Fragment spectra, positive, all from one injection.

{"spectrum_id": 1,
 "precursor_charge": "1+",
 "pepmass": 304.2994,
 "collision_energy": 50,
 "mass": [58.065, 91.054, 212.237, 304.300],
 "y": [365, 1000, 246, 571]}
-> Benzododecinium, CCCCCCCCCCCC[N+](C)(C)Cc1ccccc1 or a close isomer (C21H38N, [M]+). Likely class: Benzene and substituted derivatives. (p = 0.97). Retention time: 0.3 min.
Assigned peaks: 58.065: C3H8N+ | 91.054: C7H7+ | 212.237: C14H30N+ (loss of C7H8) | 304.300: C21H38N+ precursor
Structure candidates for C21H38N [M]+, most likely first: Benzododecinium, CCCCCCCCCCCC[N+](C)(C)Cc1ccccc1 97% | other 3%

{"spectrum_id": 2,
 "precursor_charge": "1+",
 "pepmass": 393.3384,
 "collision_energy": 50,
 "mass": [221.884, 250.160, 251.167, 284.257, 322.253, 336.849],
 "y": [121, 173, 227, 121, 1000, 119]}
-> No confident match or formula. Retention time: 0.3 min.

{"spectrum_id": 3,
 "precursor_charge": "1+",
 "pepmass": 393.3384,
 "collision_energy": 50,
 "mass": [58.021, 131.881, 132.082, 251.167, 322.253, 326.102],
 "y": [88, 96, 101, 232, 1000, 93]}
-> Not annotated. Retention time: 0.5 min.

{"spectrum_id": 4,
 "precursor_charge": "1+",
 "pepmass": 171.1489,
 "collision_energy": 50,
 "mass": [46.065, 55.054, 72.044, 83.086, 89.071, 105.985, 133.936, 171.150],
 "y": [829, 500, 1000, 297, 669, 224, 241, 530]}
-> 3-Cyclohexyl-1,1-dimethylurea, CN(C)C(=O)NC1CCCCC1; C9H18N2O, [M+H]+. No standard was run. (p = 0.92). Retention time: 0.5 min.
Assigned peaks: 46.065: C2H8N+ | 55.054: C4H7+ | 72.044: C3H6NO+ (loss of C6H13N) | 83.086: C6H11+ (piece *C1CCCCC1) | 89.071: C3H9N2O+ (loss of C6H10) | 171.150: C9H19N2O+ precursor
Structure candidates for C9H18N2O [M+H]+, most likely first: 3-Cyclohexyl-1,1-dimethylurea, CN(C)C(=O)NC1CCCCC1 92% | other 8%

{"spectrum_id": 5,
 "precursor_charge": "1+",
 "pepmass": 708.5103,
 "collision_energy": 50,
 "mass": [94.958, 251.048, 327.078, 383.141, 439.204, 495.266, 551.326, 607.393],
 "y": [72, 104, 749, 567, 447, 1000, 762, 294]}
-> Unassigned. Retention time: 0.4 min.

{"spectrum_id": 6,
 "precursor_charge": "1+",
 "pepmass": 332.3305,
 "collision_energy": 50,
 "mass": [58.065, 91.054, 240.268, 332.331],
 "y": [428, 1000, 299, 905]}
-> Benzyl-dimethyl-tetradecylammonium, CCCCCCCCCCCCCC[N+](C)(C)Cc1ccccc1 or a close isomer (C23H42N, [M]+). (p = 0.97). Retention time: 0.5 min.
Assigned peaks: 58.065: C3H8N+ | 91.054: C7H7+ | 240.268: C16H34N+ (loss of C7H8) | 332.331: C23H42N+ precursor
Structure candidates for C23H42N [M]+, most likely first: Benzyl-dimethyl-tetradecylammonium, CCCCCCCCCCCCCC[N+](C)(C)Cc1ccccc1 97% | other 3%

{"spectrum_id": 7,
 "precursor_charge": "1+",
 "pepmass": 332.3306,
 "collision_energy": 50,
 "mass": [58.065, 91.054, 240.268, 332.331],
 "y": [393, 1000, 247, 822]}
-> Benzyl-dimethyl-tetradecylammonium, CCCCCCCCCCCCCC[N+](C)(C)Cc1ccccc1 or a close isomer (C23H42N, [M]+). (p = 0.97). Retention time: 0.6 min.
Assigned peaks: 58.065: C3H8N+ | 91.054: C7H7+ | 240.268: C16H34N+ (loss of C7H8) | 332.331: C23H42N+ precursor
Structure candidates for C23H42N [M]+, most likely first: Benzyl-dimethyl-tetradecylammonium, CCCCCCCCCCCCCC[N+](C)(C)Cc1ccccc1 97% | other 3%

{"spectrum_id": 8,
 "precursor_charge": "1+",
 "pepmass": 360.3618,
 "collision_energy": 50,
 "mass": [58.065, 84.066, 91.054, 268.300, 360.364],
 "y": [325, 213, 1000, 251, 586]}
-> Cetalkonium, CCCCCCCCCCCCCCCC[N+](C)(C)Cc1ccccc1 or a close isomer (C25H46N, [M]+). (p = 0.97). Retention time: 0.7 min.
Assigned peaks: 58.065: C3H8N+ | 91.054: C7H7+ | 268.300: C18H38N+ (loss of C7H8) | 360.364: C25H46N+ precursor
Structure candidates for C25H46N [M]+, most likely first: Cetalkonium, CCCCCCCCCCCCCCCC[N+](C)(C)Cc1ccccc1 48% | other 52%

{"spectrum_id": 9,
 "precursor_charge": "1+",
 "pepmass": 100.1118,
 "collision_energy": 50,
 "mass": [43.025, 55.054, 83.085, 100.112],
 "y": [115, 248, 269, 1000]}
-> Ion formula C6H14N+; adduct and structure open. (p = 1.00). Retention time: 0.3 min.
Assigned peaks: 55.054: C4H7+ (loss of C2H7N) | 83.085: C6H11+ (loss of NH3) | 100.112: C6H14N+ precursor

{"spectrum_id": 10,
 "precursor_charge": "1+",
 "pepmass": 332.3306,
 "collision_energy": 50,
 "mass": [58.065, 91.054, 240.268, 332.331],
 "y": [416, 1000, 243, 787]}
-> Benzyl-dimethyl-tetradecylammonium, CCCCCCCCCCCCCC[N+](C)(C)Cc1ccccc1 or a close isomer (C23H42N, [M]+). (p = 0.97). Retention time: 0.3 min.
Assigned peaks: 58.065: C3H8N+ | 91.054: C7H7+ | 240.268: C16H34N+ (loss of C7H8) | 332.331: C23H42N+ precursor
Structure candidates for C23H42N [M]+, most likely first: Benzyl-dimethyl-tetradecylammonium, CCCCCCCCCCCCCC[N+](C)(C)Cc1ccccc1 97% | other 3%

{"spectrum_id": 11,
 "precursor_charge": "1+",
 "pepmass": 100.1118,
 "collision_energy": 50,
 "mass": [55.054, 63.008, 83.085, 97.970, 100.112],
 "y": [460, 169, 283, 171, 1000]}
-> Ion formula C6H14N+; adduct and structure open. (p = 0.99). Retention time: 0.5 min.
Assigned peaks: 55.054: C4H7+ (loss of C2H7N) | 83.085: C6H11+ (loss of NH3) | 100.112: C6H14N+ precursor

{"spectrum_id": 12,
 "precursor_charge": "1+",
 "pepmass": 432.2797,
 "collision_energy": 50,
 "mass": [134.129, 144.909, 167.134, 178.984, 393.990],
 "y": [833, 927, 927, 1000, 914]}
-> Unknown. Retention time: 0.6 min.

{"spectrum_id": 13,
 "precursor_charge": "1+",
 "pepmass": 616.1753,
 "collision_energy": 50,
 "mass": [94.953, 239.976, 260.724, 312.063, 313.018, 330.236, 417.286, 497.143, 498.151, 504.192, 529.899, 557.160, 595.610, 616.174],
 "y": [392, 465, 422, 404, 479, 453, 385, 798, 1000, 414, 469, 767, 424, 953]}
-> No annotation. Retention time: 0.3 min.

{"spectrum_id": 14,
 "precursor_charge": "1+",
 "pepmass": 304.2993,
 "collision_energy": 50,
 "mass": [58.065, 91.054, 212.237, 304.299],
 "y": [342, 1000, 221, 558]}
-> Benzododecinium, CCCCCCCCCCCC[N+](C)(C)Cc1ccccc1 or a close isomer (C21H38N, [M]+). Likely class: Benzene and substituted derivatives. (p = 0.97). Retention time: 0.5 min.
Assigned peaks: 58.065: C3H8N+ | 91.054: C7H7+ | 212.237: C14H30N+ (loss of C7H8) | 304.299: C21H38N+ precursor
Structure candidates for C21H38N [M]+, most likely first: Benzododecinium, CCCCCCCCCCCC[N+](C)(C)Cc1ccccc1 97% | other 3%

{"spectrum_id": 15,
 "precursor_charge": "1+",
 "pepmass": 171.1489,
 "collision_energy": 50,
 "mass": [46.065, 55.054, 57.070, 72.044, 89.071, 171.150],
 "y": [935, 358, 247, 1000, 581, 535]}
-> 3-Cyclohexyl-1,1-dimethylurea, CN(C)C(=O)NC1CCCCC1; C9H18N2O, [M+H]+. No standard was run. (p = 0.91). Retention time: 0.6 min.
Assigned peaks: 46.065: C2H8N+ | 55.054: C4H7+ | 57.070: C4H9+ | 72.044: C3H6NO+ (loss of C6H13N) | 89.071: C3H9N2O+ (loss of C6H10) | 171.150: C9H19N2O+ precursor
Structure candidates for C9H18N2O [M+H]+, most likely first: 3-Cyclohexyl-1,1-dimethylurea, CN(C)C(=O)NC1CCCCC1 91% | other 9%

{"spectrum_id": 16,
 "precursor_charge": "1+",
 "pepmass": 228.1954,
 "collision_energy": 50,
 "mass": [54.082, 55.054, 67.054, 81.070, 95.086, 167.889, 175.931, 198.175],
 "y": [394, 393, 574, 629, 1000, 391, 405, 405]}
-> Ion formula C13H26NO2+; adduct and structure open. (p = 1.00). Retention time: 0.5 min.
Assigned peaks: 55.054: C4H7+ | 67.054: C5H7+ | 81.070: C6H9+ | 95.086: C7H11+

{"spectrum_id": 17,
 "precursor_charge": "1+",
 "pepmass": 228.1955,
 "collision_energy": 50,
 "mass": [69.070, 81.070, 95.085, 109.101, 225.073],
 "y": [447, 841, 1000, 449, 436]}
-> Likely formula C13H22O2 ([M+NH4]+, ion C13H26NO2+). (p = 0.86). Retention time: 0.4 min.
Assigned peaks: 69.070: C5H9+ | 81.070: C6H9+ | 95.085: C7H11+ | 109.101: C8H13+
Structure candidates for C13H22O2 [M+NH4]+, most likely first: 1,5-Dimethyl-1-vinylhex-4-enyl propionate, C=CC(C)(CCC=C(C)C)OC(=O)CC 7% | 2-(2,2-dimethyl-6-methylidenecyclohexyl)ethyl acetate, C=C1CCCC(C)(C)C1CCOC(C)=O 4% | other 89%

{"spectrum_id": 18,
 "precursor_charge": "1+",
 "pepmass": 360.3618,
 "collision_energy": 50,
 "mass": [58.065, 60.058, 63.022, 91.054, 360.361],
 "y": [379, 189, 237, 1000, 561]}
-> Ion formula C25H46N+; adduct and structure open. (p = 1.00). Retention time: 0.6 min.
Assigned peaks: 58.065: C3H8N+ | 63.022: C5H3+ | 91.054: C7H7+ | 360.361: C25H46N+ precursor

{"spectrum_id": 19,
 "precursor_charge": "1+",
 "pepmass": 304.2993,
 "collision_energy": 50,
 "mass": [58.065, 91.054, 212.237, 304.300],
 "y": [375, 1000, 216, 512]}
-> Benzododecinium, CCCCCCCCCCCC[N+](C)(C)Cc1ccccc1 or a close isomer (C21H38N, [M]+). (p = 0.97). Retention time: 0.6 min.
Assigned peaks: 58.065: C3H8N+ | 91.054: C7H7+ | 212.237: C14H30N+ (loss of C7H8) | 304.300: C21H38N+ precursor
Structure candidates for C21H38N [M]+, most likely first: Benzododecinium, CCCCCCCCCCCC[N+](C)(C)Cc1ccccc1 97% | other 3%

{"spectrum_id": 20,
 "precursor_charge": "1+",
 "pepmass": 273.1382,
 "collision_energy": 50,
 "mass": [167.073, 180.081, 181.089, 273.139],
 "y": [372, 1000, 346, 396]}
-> Ion formula C19H17N2+; adduct and structure open. (p = 0.95). Retention time: 0.6 min.
Assigned peaks: 167.073: C12H9N+• | 180.081: C13H10N+ (loss of C6H7N) | 181.089: C13H11N+• | 273.139: C19H17N2+ precursor

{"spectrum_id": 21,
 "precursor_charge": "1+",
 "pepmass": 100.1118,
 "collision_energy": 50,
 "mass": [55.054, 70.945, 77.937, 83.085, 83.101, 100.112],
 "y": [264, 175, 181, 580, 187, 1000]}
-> Ion formula C6H14N+; adduct and structure open. Likely class: Organonitrogen compounds. (p = 1.00). Retention time: 0.7 min.
Assigned peaks: 55.054: C4H7+ (loss of C2H7N) | 83.085: C6H11+ (loss of NH3) | 100.112: C6H14N+ precursor

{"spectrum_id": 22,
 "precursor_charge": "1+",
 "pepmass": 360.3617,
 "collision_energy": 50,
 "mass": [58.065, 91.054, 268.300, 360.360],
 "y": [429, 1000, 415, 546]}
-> Cetalkonium, CCCCCCCCCCCCCCCC[N+](C)(C)Cc1ccccc1 or a close isomer (C25H46N, [M]+). (p = 0.97). Retention time: 0.5 min.
Assigned peaks: 58.065: C3H8N+ | 91.054: C7H7+ | 268.300: C18H38N+ (loss of C7H8) | 360.360: C25H46N+ precursor
Structure candidates for C25H46N [M]+, most likely first: Cetalkonium, CCCCCCCCCCCCCCCC[N+](C)(C)Cc1ccccc1 48% | other 52%

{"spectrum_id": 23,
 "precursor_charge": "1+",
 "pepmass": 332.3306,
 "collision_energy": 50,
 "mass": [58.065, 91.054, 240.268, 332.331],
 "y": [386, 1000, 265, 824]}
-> Benzyl-dimethyl-tetradecylammonium, CCCCCCCCCCCCCC[N+](C)(C)Cc1ccccc1 or a close isomer (C23H42N, [M]+). (p = 0.97). Retention time: 0.6 min.
Assigned peaks: 58.065: C3H8N+ | 91.054: C7H7+ | 240.268: C16H34N+ (loss of C7H8) | 332.331: C23H42N+ precursor
Structure candidates for C23H42N [M]+, most likely first: Benzyl-dimethyl-tetradecylammonium, CCCCCCCCCCCCCC[N+](C)(C)Cc1ccccc1 97% | other 3%

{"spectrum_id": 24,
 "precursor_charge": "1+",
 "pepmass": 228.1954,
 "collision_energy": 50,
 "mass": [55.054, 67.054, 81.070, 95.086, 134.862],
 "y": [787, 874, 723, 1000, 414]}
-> Ion formula C13H26NO2+; adduct and structure open. (p = 1.00). Retention time: 0.6 min.
Assigned peaks: 55.054: C4H7+ | 67.054: C5H7+ | 81.070: C6H9+ | 95.086: C7H11+

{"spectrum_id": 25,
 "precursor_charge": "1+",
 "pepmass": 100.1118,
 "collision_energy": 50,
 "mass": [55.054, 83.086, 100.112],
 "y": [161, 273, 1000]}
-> Ion formula C6H14N+; adduct and structure open. (p = 1.00). Retention time: 0.6 min.
Assigned peaks: 55.054: C4H7+ (loss of C2H7N) | 83.086: C6H11+ (loss of NH3) | 100.112: C6H14N+ precursor

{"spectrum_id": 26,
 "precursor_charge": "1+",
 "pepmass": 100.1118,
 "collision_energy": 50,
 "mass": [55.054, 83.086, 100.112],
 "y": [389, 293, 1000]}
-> Ion formula C6H14N+; adduct and structure open. (p = 1.00). Retention time: 0.6 min.
Assigned peaks: 55.054: C4H7+ (loss of C2H7N) | 83.086: C6H11+ (loss of NH3) | 100.112: C6H14N+ precursor

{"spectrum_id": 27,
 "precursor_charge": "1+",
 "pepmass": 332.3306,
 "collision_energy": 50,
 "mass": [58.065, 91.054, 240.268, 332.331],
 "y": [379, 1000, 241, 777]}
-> Benzyl-dimethyl-tetradecylammonium, CCCCCCCCCCCCCC[N+](C)(C)Cc1ccccc1 or a close isomer (C23H42N, [M]+). Likely class: Benzene and substituted derivatives. (p = 0.97). Retention time: 0.7 min.
Assigned peaks: 58.065: C3H8N+ | 91.054: C7H7+ | 240.268: C16H34N+ (loss of C7H8) | 332.331: C23H42N+ precursor
Structure candidates for C23H42N [M]+, most likely first: Benzyl-dimethyl-tetradecylammonium, CCCCCCCCCCCCCC[N+](C)(C)Cc1ccccc1 97% | other 3%

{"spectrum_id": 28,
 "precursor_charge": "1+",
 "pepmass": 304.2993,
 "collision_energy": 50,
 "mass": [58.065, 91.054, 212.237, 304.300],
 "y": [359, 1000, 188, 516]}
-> Ion formula C21H38N+; adduct and structure open. (p = 1.00). Retention time: 0.6 min.
Assigned peaks: 58.065: C3H8N+ | 91.054: C7H7+ | 212.237: C14H30N+ (loss of C7H8) | 304.300: C21H38N+ precursor

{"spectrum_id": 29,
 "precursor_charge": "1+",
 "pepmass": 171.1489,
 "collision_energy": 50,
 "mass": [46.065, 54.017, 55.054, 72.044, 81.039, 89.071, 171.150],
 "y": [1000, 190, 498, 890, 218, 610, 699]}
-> 3-Cyclohexyl-1,1-dimethylurea, CN(C)C(=O)NC1CCCCC1; C9H18N2O, [M+H]+. No standard was run. (p = 0.91). Retention time: 0.4 min.
Assigned peaks: 46.065: C2H8N+ | 55.054: C4H7+ | 72.044: C3H6NO+ (loss of C6H13N) | 89.071: C3H9N2O+ (loss of C6H10) | 171.150: C9H19N2O+ precursor
Structure candidates for C9H18N2O [M+H]+, most likely first: 3-Cyclohexyl-1,1-dimethylurea, CN(C)C(=O)NC1CCCCC1 91% | other 9%

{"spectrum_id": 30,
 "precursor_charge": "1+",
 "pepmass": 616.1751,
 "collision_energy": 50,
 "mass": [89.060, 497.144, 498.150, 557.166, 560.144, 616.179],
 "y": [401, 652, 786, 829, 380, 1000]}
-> Unknown. Retention time: 0.7 min.

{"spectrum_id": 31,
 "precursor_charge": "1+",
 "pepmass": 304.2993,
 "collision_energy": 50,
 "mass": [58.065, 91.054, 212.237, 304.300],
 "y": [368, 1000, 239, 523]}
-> Ion formula C21H38N+; adduct and structure open. (p = 1.00). Retention time: 0.7 min.
Assigned peaks: 58.065: C3H8N+ | 91.054: C7H7+ | 212.237: C14H30N+ (loss of C7H8) | 304.300: C21H38N+ precursor

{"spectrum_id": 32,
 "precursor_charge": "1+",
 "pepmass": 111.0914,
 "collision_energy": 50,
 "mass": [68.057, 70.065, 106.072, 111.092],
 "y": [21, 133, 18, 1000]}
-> Ion formula C6H11N2+; adduct and structure open. (p = 0.99). Retention time: 0.7 min.
Assigned peaks: 70.065: C4H8N+ (loss of C2H3N) | 111.092: C6H11N2+ precursor

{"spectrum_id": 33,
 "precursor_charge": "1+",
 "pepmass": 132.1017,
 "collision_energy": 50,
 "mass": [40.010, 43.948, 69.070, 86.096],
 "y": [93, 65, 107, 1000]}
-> Likely formula C6H13NO2 ([M+H]+, ion C6H14NO2+). (p = 0.93). Retention time: 0.6 min.
Assigned peaks: 69.070: C5H9+ (loss of CH5NO2) | 86.096: C5H12N+ (loss of CH2O2)
Structure candidates for C6H13NO2 [M+H]+, most likely first: Leucine, CC(C)CC(N)C(=O)O 37% | Isoleucine, CCC(C)C(N)C(=O)O 8% | Norleucine, CCCCC(N)C(=O)O 6% | other 49%

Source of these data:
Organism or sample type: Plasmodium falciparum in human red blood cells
Instrument: Thermo Orbitrap Exploris 240
This injection: dose: 41 µM; time: 8 h; strain: PfD7-GFP; health: infected; material: red blood cells; chromatography: HILIC; Atlantis Premier BEH Z-HILIC (100 x 2.1mm, 1.7um)
Dataset: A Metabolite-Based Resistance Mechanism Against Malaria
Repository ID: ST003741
